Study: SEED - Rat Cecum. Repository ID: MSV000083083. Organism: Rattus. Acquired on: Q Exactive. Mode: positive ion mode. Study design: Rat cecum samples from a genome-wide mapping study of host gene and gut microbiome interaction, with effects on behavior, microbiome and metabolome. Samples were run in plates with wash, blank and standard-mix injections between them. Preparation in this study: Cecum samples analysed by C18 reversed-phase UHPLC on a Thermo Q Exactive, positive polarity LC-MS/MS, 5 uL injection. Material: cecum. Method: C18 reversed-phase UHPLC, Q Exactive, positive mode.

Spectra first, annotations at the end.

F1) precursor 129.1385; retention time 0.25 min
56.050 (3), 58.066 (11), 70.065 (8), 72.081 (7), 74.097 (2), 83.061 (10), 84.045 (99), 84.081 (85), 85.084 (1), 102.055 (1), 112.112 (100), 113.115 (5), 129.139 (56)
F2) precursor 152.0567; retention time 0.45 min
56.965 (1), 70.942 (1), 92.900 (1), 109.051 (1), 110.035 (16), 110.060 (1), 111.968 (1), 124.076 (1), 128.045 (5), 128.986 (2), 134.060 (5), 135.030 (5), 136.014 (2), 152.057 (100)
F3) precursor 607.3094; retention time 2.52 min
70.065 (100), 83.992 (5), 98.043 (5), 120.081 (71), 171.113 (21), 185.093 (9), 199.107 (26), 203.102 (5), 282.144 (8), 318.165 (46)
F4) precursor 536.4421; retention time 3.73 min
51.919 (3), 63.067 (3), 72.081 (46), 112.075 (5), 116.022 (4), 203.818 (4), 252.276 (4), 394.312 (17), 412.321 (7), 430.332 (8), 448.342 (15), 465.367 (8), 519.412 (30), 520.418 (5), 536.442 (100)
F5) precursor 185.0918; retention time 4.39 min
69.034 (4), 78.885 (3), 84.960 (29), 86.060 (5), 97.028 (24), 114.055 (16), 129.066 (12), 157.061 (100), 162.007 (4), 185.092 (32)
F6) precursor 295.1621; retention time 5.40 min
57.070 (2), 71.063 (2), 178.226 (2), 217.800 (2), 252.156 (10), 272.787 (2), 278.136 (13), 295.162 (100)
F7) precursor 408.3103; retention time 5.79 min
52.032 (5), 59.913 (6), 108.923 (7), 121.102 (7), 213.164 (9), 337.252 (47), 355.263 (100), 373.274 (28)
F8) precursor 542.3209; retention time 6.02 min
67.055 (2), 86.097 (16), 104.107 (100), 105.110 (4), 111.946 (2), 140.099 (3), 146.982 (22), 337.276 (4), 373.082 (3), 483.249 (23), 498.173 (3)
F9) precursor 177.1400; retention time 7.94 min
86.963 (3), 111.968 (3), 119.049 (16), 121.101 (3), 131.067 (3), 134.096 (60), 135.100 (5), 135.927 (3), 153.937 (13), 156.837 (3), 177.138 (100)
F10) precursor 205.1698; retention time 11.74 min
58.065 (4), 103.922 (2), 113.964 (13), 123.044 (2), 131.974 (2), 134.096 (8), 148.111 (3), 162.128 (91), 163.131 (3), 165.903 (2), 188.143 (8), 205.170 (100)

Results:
F1 (129.1385): Ion formula C7H17N2+; adduct and structure open.
Peak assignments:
  58.066: C3H8N+
  70.065: C4H8N+
  72.081: C4H10N+
  84.081: C5H10N+
  112.112: C7H14N+
  129.139: C7H17N2+ (precursor)
F2 (152.0567): Ion formula C5H6N5O+; adduct and structure open. Class: Imidazopyrimidines.
Peak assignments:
  110.035: C4H4N3O+
  135.030: C5H3N4O+
  152.057: C5H6N5O+ (precursor)
F3 (607.3094): Ion formula C28H43N6O9+; adduct and structure open. (p = 0.93).
Peak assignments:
  70.065: C4H8N+
  120.081: C8H10N+
  171.113: C8H15N2O2+
  185.093: C8H13N2O3+
  199.107: C9H15N2O3+
  203.102: C8H15N2O4+
  318.165: C13H24N3O6+
F4 (536.4421): Likely formula C31H57N3O4 ([M+H]+, ion C31H58N3O4+). (p = 0.91).
Peak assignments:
  72.081: C4H10N+
  112.075: C6H10NO+
  448.342: C27H46NO4+
  465.367: C27H49N2O4+
  536.442: C31H58N3O4+ (precursor)
F5 (185.0918): Likely formula C8H12N2O3 ([M+H]+, ion C8H13N2O3+). (p = 0.99).
Peak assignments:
  69.034: C4H5O+
  86.060: C4H8NO+
  97.028: C5H5O2+
  114.055: C5H8NO2+
  129.066: C5H9N2O2+
  157.061: C6H9N2O3+
  185.092: C8H13N2O3+ (precursor)
Chance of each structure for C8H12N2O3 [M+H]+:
  barbital, CCC1(CC)C(=O)NC(=O)NC1=O, p=0.39
  1,5-diethyl-1,3-diazinane-2,4,6-trione, CCC1C(=O)NC(=O)N(CC)C1=O, p=0.04
  6-ethoxy-5,5-dimethylpyrimidine-2,4-dione, CCOC1=NC(=O)NC(=O)C1(C)C, p=0.03
  something else, p=0.54
F6 (295.1621): Ion formula C13H24N2NaO4+; adduct and structure open. (p = 0.96).
Peak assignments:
  57.070: C4H9+
  252.156: C12H23NNaO3+
  278.136: C13H21NNaO4+
  295.162: C13H24N2NaO4+ (precursor)
F7 (408.3103): Ion formula C24H42NO4+; adduct and structure open. Class: Steroids and steroid derivatives. (p = 1.00).
Peak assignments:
  121.102: C9H13+
  213.164: C16H21+
  337.252: C24H33O+
  355.263: C24H35O2+
  373.274: C24H37O3+
F8 (542.3209): Likely formula C26H50NO7P ([M+Na]+, ion C26H50NNaO7P+). Class: Glycerophospholipids. (p = 0.98).
Peak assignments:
  86.097: C5H12N+
  104.107: C5H14NO+
  146.982: C2H5NaO4P+
  483.249: C23H41NaO7P+
F9 (177.1400): No confident match or formula.
F10 (205.1698): Likely formula C13H20N2 ([M+H]+, ion C13H21N2+).
Peak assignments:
  58.065: C3H8N+
  134.096: C9H12N+
  162.128: C11H16N+
  188.143: C13H18N+
  205.170: C13H21N2+ (precursor)
Chance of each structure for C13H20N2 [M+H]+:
  1-(3,5-dimethylphenyl)-1,4-diazepane, Cc1cc(C)cc(N2CCCNCC2)c1, p=0.09
  1-(2,6-dimethylphenyl)-1,4-diazepane, Cc1cccc(C)c1N1CCCNCC1, p=0.05
  1-(3,4-dimethylphenyl)-1,4-diazepane, Cc1ccc(N2CCCNCC2)cc1C, p=0.05
  something else, p=0.81
